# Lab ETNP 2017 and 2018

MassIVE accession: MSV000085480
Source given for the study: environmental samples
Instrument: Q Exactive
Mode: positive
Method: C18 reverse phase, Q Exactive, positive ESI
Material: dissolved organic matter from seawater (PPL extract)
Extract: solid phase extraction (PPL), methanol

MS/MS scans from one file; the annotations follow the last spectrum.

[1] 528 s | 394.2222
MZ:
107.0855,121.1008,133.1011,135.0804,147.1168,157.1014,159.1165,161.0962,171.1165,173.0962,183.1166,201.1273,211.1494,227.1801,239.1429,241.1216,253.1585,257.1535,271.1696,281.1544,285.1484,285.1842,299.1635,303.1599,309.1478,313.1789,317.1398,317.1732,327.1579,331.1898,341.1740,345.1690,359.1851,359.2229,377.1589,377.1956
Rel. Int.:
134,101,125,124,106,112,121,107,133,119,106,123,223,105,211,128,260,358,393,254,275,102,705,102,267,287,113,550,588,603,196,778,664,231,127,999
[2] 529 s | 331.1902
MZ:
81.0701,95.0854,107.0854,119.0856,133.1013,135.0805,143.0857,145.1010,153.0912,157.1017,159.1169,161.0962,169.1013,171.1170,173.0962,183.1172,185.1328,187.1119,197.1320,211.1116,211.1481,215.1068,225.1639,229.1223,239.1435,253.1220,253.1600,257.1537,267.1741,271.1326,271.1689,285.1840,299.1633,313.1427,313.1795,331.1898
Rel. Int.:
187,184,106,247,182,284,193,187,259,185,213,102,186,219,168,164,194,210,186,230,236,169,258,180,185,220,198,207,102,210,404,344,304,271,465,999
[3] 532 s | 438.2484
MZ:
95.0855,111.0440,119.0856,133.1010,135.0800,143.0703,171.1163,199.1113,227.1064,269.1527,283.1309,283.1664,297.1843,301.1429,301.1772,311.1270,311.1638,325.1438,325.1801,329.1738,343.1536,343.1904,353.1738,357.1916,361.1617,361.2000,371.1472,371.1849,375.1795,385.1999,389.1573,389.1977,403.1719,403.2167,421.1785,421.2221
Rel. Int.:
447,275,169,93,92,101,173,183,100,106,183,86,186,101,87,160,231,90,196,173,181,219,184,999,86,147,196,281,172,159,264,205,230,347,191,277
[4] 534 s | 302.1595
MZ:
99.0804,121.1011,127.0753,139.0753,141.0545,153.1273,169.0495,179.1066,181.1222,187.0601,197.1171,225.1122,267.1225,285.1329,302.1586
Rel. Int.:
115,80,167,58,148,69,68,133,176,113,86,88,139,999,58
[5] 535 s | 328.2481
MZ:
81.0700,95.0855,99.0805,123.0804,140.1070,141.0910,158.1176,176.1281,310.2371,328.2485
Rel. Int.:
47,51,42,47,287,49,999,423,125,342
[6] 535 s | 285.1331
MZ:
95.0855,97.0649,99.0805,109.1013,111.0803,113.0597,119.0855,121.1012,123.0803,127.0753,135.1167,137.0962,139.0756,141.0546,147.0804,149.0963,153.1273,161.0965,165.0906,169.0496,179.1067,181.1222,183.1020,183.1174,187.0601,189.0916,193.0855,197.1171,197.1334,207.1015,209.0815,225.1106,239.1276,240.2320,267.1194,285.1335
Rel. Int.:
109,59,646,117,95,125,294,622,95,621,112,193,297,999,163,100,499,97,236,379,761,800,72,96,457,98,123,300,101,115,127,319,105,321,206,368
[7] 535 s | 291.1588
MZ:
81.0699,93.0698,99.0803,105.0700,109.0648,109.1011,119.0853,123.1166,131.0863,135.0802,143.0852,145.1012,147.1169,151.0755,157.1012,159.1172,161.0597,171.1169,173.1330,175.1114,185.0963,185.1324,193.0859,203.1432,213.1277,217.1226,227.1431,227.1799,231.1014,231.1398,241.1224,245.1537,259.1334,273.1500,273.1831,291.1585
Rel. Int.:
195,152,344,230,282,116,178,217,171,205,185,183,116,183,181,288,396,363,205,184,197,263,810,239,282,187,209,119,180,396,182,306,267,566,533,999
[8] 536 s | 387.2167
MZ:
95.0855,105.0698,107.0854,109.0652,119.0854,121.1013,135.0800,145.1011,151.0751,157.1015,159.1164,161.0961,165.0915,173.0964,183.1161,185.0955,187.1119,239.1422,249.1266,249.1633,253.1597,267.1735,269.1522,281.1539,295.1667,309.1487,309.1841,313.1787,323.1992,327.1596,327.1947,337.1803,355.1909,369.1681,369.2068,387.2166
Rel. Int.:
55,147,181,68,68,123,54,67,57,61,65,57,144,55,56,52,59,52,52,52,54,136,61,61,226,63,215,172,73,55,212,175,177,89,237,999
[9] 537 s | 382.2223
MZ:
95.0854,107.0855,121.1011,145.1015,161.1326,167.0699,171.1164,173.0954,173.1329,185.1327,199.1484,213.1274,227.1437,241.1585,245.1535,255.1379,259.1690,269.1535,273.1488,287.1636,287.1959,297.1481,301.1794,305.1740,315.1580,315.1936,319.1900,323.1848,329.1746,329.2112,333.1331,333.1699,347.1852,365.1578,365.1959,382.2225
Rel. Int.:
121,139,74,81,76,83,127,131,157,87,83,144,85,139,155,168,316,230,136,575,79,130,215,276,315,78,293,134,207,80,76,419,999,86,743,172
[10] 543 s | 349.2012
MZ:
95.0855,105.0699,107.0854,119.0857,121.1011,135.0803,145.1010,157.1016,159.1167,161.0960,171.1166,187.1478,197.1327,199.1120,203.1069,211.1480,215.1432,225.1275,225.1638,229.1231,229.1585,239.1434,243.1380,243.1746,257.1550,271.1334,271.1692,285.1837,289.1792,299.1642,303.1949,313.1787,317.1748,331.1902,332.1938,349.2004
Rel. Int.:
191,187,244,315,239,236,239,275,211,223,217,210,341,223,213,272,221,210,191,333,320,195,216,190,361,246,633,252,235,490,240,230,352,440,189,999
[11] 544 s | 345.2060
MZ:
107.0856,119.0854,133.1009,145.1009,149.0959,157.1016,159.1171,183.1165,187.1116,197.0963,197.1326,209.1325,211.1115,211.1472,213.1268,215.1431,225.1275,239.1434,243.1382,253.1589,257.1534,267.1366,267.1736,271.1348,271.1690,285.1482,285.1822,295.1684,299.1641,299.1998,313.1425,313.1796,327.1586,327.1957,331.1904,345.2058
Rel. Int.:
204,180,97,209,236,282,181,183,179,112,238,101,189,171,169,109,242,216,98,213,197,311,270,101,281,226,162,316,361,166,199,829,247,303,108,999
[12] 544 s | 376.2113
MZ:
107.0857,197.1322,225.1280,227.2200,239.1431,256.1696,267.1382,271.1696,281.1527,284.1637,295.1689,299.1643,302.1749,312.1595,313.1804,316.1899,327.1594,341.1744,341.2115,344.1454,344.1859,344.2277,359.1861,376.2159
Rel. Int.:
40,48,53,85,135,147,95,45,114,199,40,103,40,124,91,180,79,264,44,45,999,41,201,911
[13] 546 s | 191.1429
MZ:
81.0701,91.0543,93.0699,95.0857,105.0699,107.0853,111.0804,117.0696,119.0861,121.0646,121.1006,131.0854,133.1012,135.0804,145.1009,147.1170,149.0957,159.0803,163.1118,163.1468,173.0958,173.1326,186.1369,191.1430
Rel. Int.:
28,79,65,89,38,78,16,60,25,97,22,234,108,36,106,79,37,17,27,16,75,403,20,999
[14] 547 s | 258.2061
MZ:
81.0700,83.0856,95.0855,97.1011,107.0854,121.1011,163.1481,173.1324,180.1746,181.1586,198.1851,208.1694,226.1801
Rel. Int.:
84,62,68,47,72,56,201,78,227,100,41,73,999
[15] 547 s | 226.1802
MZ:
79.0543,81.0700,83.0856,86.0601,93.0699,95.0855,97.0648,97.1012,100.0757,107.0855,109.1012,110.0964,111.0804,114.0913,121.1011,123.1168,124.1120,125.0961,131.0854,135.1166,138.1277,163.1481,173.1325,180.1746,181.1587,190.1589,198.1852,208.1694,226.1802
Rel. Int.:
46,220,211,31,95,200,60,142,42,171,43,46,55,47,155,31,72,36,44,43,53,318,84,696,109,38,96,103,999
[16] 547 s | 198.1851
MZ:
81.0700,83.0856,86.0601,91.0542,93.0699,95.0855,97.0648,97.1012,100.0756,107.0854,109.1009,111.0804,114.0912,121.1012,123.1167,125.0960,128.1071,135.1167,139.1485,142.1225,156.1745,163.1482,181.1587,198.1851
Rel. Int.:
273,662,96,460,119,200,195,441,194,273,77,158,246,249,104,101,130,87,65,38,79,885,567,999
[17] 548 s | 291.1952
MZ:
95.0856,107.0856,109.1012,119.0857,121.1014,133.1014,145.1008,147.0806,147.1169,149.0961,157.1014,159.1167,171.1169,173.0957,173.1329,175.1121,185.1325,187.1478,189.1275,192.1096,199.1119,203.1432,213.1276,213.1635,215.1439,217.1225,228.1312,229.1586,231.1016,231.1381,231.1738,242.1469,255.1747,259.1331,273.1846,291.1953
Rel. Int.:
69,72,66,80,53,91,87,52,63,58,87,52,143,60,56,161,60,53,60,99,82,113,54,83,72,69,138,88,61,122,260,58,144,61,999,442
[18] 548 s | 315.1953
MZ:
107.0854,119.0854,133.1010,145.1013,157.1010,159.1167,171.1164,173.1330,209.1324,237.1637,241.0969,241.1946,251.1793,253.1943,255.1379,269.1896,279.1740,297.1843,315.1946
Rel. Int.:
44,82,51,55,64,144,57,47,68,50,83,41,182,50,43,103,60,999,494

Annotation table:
1 (394.2222): Ion C21H32NO6+, likely [M+NH4]+ of C21H28O6; structure open.
Peaks:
  107.0855: C8H11+
  121.1008: C9H13+
  133.1011: C10H13+
  135.0804: C9H11O+
  147.1168: C11H15+
  157.1014: C12H13+
  159.1165: C12H15+
  161.0962: C11H13O+
  171.1165: C13H15+
  173.0962: C12H13O+
  183.1166: C14H15+
  201.1273: C14H17O+
  227.1801: C17H23+
  253.1585: C18H21O+
  257.1535: C17H21O2+
  271.1696: C18H23O2+
  281.1544: C19H21O2+
  285.1484: C18H21O3+
  285.1842: C19H25O2+
  299.1635: C19H23O3+ (C2H9NO3 lost)
  303.1599: C18H23O4+ (C3H9NO2 lost)
  309.1478: C20H21O3+ (CH11NO3 lost)
  313.1789: C20H25O3+ (CH7NO3 lost)
  331.1898: C20H27O4+ (CH5NO2 lost)
  341.1740: C21H25O4+ (2 H2O + NH3 lost)
  345.1690: C20H25O5+ (CH7NO lost)
  359.1851: C21H27O5+ (H2O + NH3 lost)
  377.1956: C21H29O6+ (NH3 lost)
2 (331.1902): The ion is C20H27O4+.
Peaks:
  81.0701: C6H9+
  95.0854: C7H11+
  107.0854: C8H11+
  119.0856: C9H11+
  133.1013: C10H13+
  135.0805: C9H11O+
  143.0857: C11H11+
  145.1010: C11H13+
  153.0912: C9H13O2+
  157.1017: C12H13+
  159.1169: C12H15+
  161.0962: C11H13O+
  169.1013: C13H13+
  171.1170: C13H15+
  173.0962: C12H13O+
  183.1172: C14H15+
  185.1328: C14H17+
  187.1119: C13H15O+
  197.1320: C15H17+
  211.1116: C15H15O+
  211.1481: C16H19+
  215.1068: C14H15O2+
  225.1639: C17H21+
  229.1223: C15H17O2+
  239.1435: C17H19O+ (C3H8O3 lost)
  253.1220: C17H17O2+ (C3H10O2 lost)
  257.1537: C17H21O2+ (C3H6O2 lost)
  267.1741: C19H23O+ (CH2O2 + H2O lost)
  271.1326: C17H19O3+ (C3H8O lost)
  271.1689: C18H23O2+ (C2H4O2 lost)
  285.1840: C19H25O2+ (CH2O2 lost)
  299.1633: C19H23O3+ (CH4O lost)
  313.1795: C20H25O3+ (H2O lost)
  331.1898: precursor
3 (438.2484): Ion C23H36NO7+, likely [M+NH4]+ of C23H32O7; structure open.
Peaks:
  95.0855: C7H11+
  111.0440: C6H7O2+
  119.0856: C9H11+
  133.1010: C10H13+
  135.0800: C9H11O+
  143.0703: C7H11O3+
  171.1163: C13H15+
  199.1113: C14H15O+
  227.1064: C15H15O2+
  297.1843: C20H25O2+
  311.1638: C20H23O3+
  325.1438: C20H21O4+
  325.1801: C21H25O3+
  329.1738: C20H25O4+
  343.1536: C20H23O5+ (C3H13NO2 lost)
  343.1904: C21H27O4+ (C2H9NO3 lost)
  353.1738: C22H25O4+ (CH11NO3 lost)
  357.1916: C18H29O7+ (C5H7N lost)
  361.2000: C21H29O5+ (C2H7NO2 lost)
  371.1849: C22H27O5+ (CH9NO2 lost)
  375.1795: C21H27O6+ (C2H9NO lost)
  385.1999: C23H29O5+ (2 H2O + NH3 lost)
  421.2221: C23H33O7+ (NH3 lost)
4 (302.1595): Ion C14H24NO6+, likely [M+NH4]+ of C14H20O6; structure open.
Peaks:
  99.0804: C6H11O+
  121.1011: C9H13+
  127.0753: C7H11O2+
  139.0753: C8H11O2+
  141.0545: C7H9O3+
  153.1273: C10H17O+
  169.0495: C8H9O4+
  179.1066: C11H15O2+
  181.1222: C11H17O2+
  187.0601: C8H11O5+
  197.1171: C11H17O3+
  225.1122: C12H17O4+ (C2H7NO2 lost)
  267.1225: C14H19O5+ (H2O + NH3 lost)
  285.1329: C14H21O6+ (NH3 lost)
  302.1586: precursor
5 (328.2481): C18H33NO4, [M+H]+: CC(C)CC1NC(=O)CCCCCCCC(C)OC(=O)CC1O or an isomer (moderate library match).
Peaks:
  123.0804: C8H11O+
  140.1070: C8H14NO+
  158.1176: C8H16NO2+
  176.1281: C8H18NO3+
  310.2371: C18H32NO3+ (H2O lost)
  328.2485: precursor
6 (285.1331): The ion is C14H21O6+.
Peaks:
  95.0855: C7H11+
  97.0649: C6H9O+
  99.0805: C6H11O+
  109.1013: C8H13+
  111.0803: C7H11O+
  113.0597: C6H9O2+
  119.0855: C9H11+
  121.1012: C9H13+
  123.0803: C8H11O+
  127.0753: C7H11O2+
  135.1167: C10H15+
  137.0962: C9H13O+
  139.0756: C8H11O2+
  141.0546: C7H9O3+
  147.0804: C10H11O+
  149.0963: C10H13O+
  153.1273: C10H17O+
  161.0965: C11H13O+
  165.0906: C10H13O2+
  169.0496: C8H9O4+
  179.1067: C11H15O2+
  181.1222: C11H17O2+
  183.1020: C10H15O3+
  187.0601: C8H11O5+ (C6H10O lost)
  189.0916: C12H13O2+ (C2H8O4 lost)
  193.0855: C11H13O3+ (C3H8O3 lost)
  197.1171: C11H17O3+ (C3H4O3 lost)
  207.1015: C12H15O3+ (C2H6O3 lost)
  209.0815: C11H13O4+ (C3H8O2 lost)
  239.1276: C13H19O4+ (CH2O2 lost)
  285.1335: precursor
7 (291.1588): The ion is C17H23O4+.
Peaks:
  81.0699: C6H9+
  93.0698: C7H9+
  99.0803: C6H11O+
  105.0700: C8H9+
  109.0648: C7H9O+
  109.1011: C8H13+
  119.0853: C9H11+
  123.1166: C9H15+
  131.0863: C10H11+
  135.0802: C9H11O+
  143.0852: C11H11+
  145.1012: C11H13+
  147.1169: C11H15+
  151.0755: C9H11O2+
  157.1012: C12H13+
  159.1172: C12H15+
  161.0597: C10H9O2+
  171.1169: C13H15+
  173.1330: C13H17+
  175.1114: C12H15O+
  185.0963: C13H13O+
  185.1324: C14H17+
  193.0859: C11H13O3+ (C6H10O lost)
  203.1432: C14H19O+ (C3H4O3 lost)
  213.1277: C15H17O+ (C2H6O3 lost)
  217.1226: C14H17O2+ (C3H6O2 lost)
  227.1431: C16H19O+ (CH2O2 + H2O lost)
  231.1014: C14H15O3+ (C3H8O lost)
  241.1224: C16H17O2+ (CH6O2 lost)
  245.1537: C16H21O2+ (CH2O2 lost)
  259.1334: C16H19O3+ (CH4O lost)
  291.1585: precursor
8 (387.2167): The ion is C23H31O5+.
Peaks:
  95.0855: C7H11+
  105.0698: C8H9+
  107.0854: C8H11+
  109.0652: C7H9O+
  119.0854: C9H11+
  121.1013: C9H13+
  135.0800: C9H11O+
  145.1011: C11H13+
  151.0751: C9H11O2+
  157.1015: C12H13+
  159.1164: C12H15+
  161.0961: C11H13O+
  165.0915: C10H13O2+
  173.0964: C12H13O+
  183.1161: C14H15+
  185.0955: C13H13O+
  187.1119: C13H15O+
  239.1422: C17H19O+
  249.1633: C19H21+
  267.1735: C19H23O+
  281.1539: C19H21O2+
  309.1487: C20H21O3+ (C3H10O2 lost)
  309.1841: C21H25O2+ (C2H6O3 lost)
  327.1596: C20H23O4+ (C3H8O lost)
  327.1947: C21H27O3+ (C2H4O2 lost)
  337.1803: C22H25O3+ (CH6O2 lost)
  355.1909: C22H27O4+ (CH4O lost)
  369.2068: C23H29O4+ (H2O lost)
  387.2166: precursor
9 (382.2223): Ion C20H32NO6+, likely [M+NH4]+ of C20H28O6; structure open.
Peaks:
  95.0854: C7H11+
  107.0855: C8H11+
  121.1011: C9H13+
  145.1015: C11H13+
  161.1326: C12H17+
  167.0699: C9H11O3+
  171.1164: C13H15+
  173.0954: C12H13O+
  173.1329: C13H17+
  185.1327: C14H17+
  199.1484: C15H19+
  241.1585: C17H21O+
  245.1535: C16H21O2+
  255.1379: C17H19O2+
  259.1690: C17H23O2+
  269.1535: C18H21O2+
  273.1488: C17H21O3+
  287.1636: C18H23O3+ (C2H9NO3 lost)
  297.1481: C19H21O3+ (CH11NO3 lost)
  301.1794: C19H25O3+ (CH7NO3 lost)
  305.1740: C18H25O4+ (C2H7NO2 lost)
  315.1580: C19H23O4+ (CH9NO2 lost)
  319.1900: C19H27O4+ (CH5NO2 lost)
  323.1848: C18H27O5+ (C2H5NO lost)
  329.1746: C20H25O4+ (2 H2O + NH3 lost)
  333.1699: C19H25O5+ (CH7NO lost)
  347.1852: C20H27O5+ (H2O + NH3 lost)
  365.1959: C20H29O6+ (NH3 lost)
  382.2225: precursor
10 (349.2012): The ion is C20H29O5+.
Peaks:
  95.0855: C7H11+
  105.0699: C8H9+
  107.0854: C8H11+
  119.0857: C9H11+
  121.1011: C9H13+
  135.0803: C9H11O+
  145.1010: C11H13+
  157.1016: C12H13+
  159.1167: C12H15+
  161.0960: C11H13O+
  171.1166: C13H15+
  187.1478: C14H19+
  197.1327: C15H17+
  199.1120: C14H15O+
  203.1069: C13H15O2+
  211.1480: C16H19+
  215.1432: C15H19O+
  225.1638: C17H21+
  229.1231: C15H17O2+
  229.1585: C16H21O+
  239.1434: C17H19O+
  243.1380: C16H19O2+
  243.1746: C17H23O+
  271.1334: C17H19O3+ (C3H10O2 lost)
  271.1692: C18H23O2+ (C2H6O3 lost)
  289.1792: C18H25O3+ (C2H4O2 lost)
  299.1642: C19H23O3+ (CH6O2 lost)
  303.1949: C19H27O3+ (CH2O2 lost)
  317.1748: C19H25O4+ (CH4O lost)
  331.1902: C20H27O4+ (H2O lost)
  349.2004: precursor
11 (345.2060): The ion is C21H29O4+.
Peaks:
  107.0856: C8H11+
  119.0854: C9H11+
  133.1009: C10H13+
  145.1009: C11H13+
  149.0959: C10H13O+
  157.1016: C12H13+
  159.1171: C12H15+
  183.1165: C14H15+
  187.1116: C13H15O+
  197.0963: C14H13O+
  197.1326: C15H17+
  209.1325: C16H17+
  211.1115: C15H15O+
  211.1472: C16H19+
  213.1268: C15H17O+
  215.1431: C15H19O+
  225.1275: C16H17O+
  239.1434: C17H19O+
  243.1382: C16H19O2+
  253.1589: C18H21O+ (C3H8O3 lost)
  257.1534: C17H21O2+ (C4H8O2 lost)
  267.1736: C19H23O+ (C2H6O3 lost)
  271.1690: C18H23O2+ (C3H6O2 lost)
  285.1482: C18H21O3+ (C3H8O lost)
  295.1684: C20H23O2+ (CH6O2 lost)
  299.1641: C19H23O3+ (C2H6O lost)
  299.1998: C20H27O2+ (CH2O2 lost)
  313.1796: C20H25O3+ (CH4O lost)
  327.1957: C21H27O3+ (H2O lost)
  331.1904: C20H27O4+ (CH2 lost)
  345.2058: precursor
12 (376.2113): Unknown.
13 (191.1429): The ion is C13H19O+.
Peaks:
  81.0701: C6H9+
  91.0543: C7H7+
  93.0699: C7H9+ (C6H10O lost)
  95.0857: C7H11+ (C6H8O lost)
  105.0699: C8H9+ (C5H10O lost)
  107.0853: C8H11+ (C5H8O lost)
  111.0804: C7H11O+ (C6H8 lost)
  117.0696: C9H9+ (C4H10O lost)
  119.0861: C9H11+ (C4H8O lost)
  121.0646: C8H9O+ (C5H10 lost)
  121.1006: C9H13+ (C4H6O lost)
  131.0854: C10H11+ (C3H8O lost)
  133.1012: C10H13+ (C3H6O lost)
  135.0804: C9H11O+ (C4H8 lost)
  145.1009: C11H13+ (C2H6O lost)
  147.1170: C11H15+ (C2H4O lost)
  149.0957: C10H13O+ (C3H6 lost)
  163.1118: C11H15O+ (C2H4 lost)
  173.1326: C13H17+ (H2O lost)
  191.1430: precursor
14 (258.2061): The ion is C14H28NO3+. Class: Fatty Acyls.
Peaks:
  81.0700: C6H9+
  83.0856: C6H11+
  95.0855: C7H11+
  97.1011: C7H13+
  107.0854: C8H11+
  121.1011: C9H13+
  163.1481: C12H19+ (C2H9NO3 lost)
  173.1324: C13H17+ (CH11NO3 lost)
  180.1746: C12H22N+ (C2H6O3 lost)
  181.1586: C12H21O+ (C2H7NO2 lost)
  198.1851: C12H24NO+ (C2H4O2 lost)
  208.1694: C13H22NO+ (CH6O2 lost)
  226.1801: C13H24NO2+ (CH4O lost)
15 (226.1802): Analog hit: Brassylic acid | O=C(O)CCCCCCCCCCCC(=O)O | [M+H-H2O]+ | delta -0.9840 | +HN -O. 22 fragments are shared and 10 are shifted. Ion formula C13H24NO2+. Likely change: O replaced by NH (such as acid to amide). The scaffold is a hypothesis. Possibly an in-source product of 14.
Peaks:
  79.0543: C6H7+
  81.0700: C6H9+
  83.0856: C6H11+
  93.0699: C7H9+
  95.0855: C7H11+
  97.0648: C6H9O+
  97.1012: C7H13+
  100.0757: C5H10NO+
  107.0855: C8H11+
  109.1012: C8H13+
  110.0964: C7H12N+
  111.0804: C7H11O+
  114.0913: C6H12NO+
  121.1011: C9H13+
  123.1168: C9H15+
  124.1120: C8H14N+
  125.0961: C8H13O+
  131.0854: C10H11+ (C3H13NO2 lost)
  135.1166: C10H15+ (C3H9NO2 lost)
  138.1277: C9H16N+ (C4H8O2 lost)
  163.1481: C12H19+ (CH5NO2 lost)
  173.1325: C13H17+ (2 H2O + NH3 lost)
  180.1746: C12H22N+ (CH2O2 lost)
  181.1587: C12H21O+ (CH3NO lost)
  190.1589: C13H20N+ (2 H2O lost)
  208.1694: C13H22NO+ (H2O lost)
  226.1802: precursor
16 (198.1851): Level 3: related to the [M+H-H2O]+ ion of 3-hydroxylauric acid, CCCCCCCCCC(O)CC(=O)O, with +HN -O (-0.9840 Da). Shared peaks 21, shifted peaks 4. Ion formula C12H24NO+. Suggests O replaced by NH (such as acid to amide). Treat the relationship as a lead only.
Peaks:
  81.0700: C6H9+
  83.0856: C6H11+
  86.0601: C4H8NO+
  93.0699: C7H9+
  95.0855: C7H11+
  97.0648: C6H9O+
  97.1012: C7H13+
  100.0756: C5H10NO+ (C7H14 lost)
  107.0854: C8H11+ (C4H13NO lost)
  109.1009: C8H13+ (C4H11NO lost)
  111.0804: C7H11O+ (C5H13N lost)
  114.0912: C6H12NO+ (C6H12 lost)
  121.1012: C9H13+ (C3H11NO lost)
  123.1167: C9H15+ (C3H9NO lost)
  125.0960: C8H13O+ (C4H11N lost)
  128.1071: C7H14NO+ (C5H10 lost)
  135.1167: C10H15+ (C2H9NO lost)
  139.1485: C10H19+ (C2H5NO lost)
  142.1225: C8H16NO+ (C4H8 lost)
  163.1482: C12H19+ (H2O + NH3 lost)
  181.1587: C12H21O+ (NH3 lost)
  198.1851: precursor
17 (291.1952): Ion C18H27O3+, likely [M+H]+ of C18H26O3; structure open.
Peaks:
  95.0856: C7H11+
  107.0856: C8H11+
  109.1012: C8H13+
  119.0857: C9H11+
  121.1014: C9H13+
  133.1014: C10H13+
  145.1008: C11H13+
  147.0806: C10H11O+
  147.1169: C11H15+
  149.0961: C10H13O+
  157.1014: C12H13+
  159.1167: C12H15+
  171.1169: C13H15+
  173.0957: C12H13O+
  173.1329: C13H17+
  175.1121: C12H15O+
  185.1325: C14H17+
  187.1478: C14H19+
  189.1275: C13H17O+
  203.1432: C14H19O+ (C4H8O2 lost)
  213.1276: C15H17O+ (C3H10O2 lost)
  213.1635: C16H21+ (C2H6O3 lost)
  215.1439: C15H19O+ (C3H8O2 lost)
  217.1225: C14H17O2+ (C4H10O lost)
  229.1586: C16H21O+ (C2H6O2 lost)
  231.1381: C15H19O2+ (C3H8O lost)
  231.1738: C16H23O+ (C2H4O2 lost)
  255.1747: C18H23O+ (2 H2O lost)
  273.1846: C18H25O2+ (H2O lost)
  291.1953: precursor
18 (315.1953): The ion is C20H27O3+.
Peaks:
  107.0854: C8H11+
  119.0854: C9H11+
  133.1010: C10H13+
  145.1013: C11H13+
  157.1010: C12H13+
  159.1167: C12H15+
  171.1164: C13H15+
  173.1330: C13H17+
  209.1324: C16H17+
  237.1637: C18H21+ (C2H6O3 lost)
  241.1946: C18H25+ (C2H2O3 lost)
  251.1793: C19H23+ (CH2O2 + H2O lost)
  253.1943: C19H25+ (CH2O3 lost)
  255.1379: C17H19O2+ (C3H8O lost)
  269.1896: C19H25O+ (CH2O2 lost)
  279.1740: C20H23O+ (2 H2O lost)
  297.1843: C20H25O2+ (H2O lost)
  315.1946: precursor
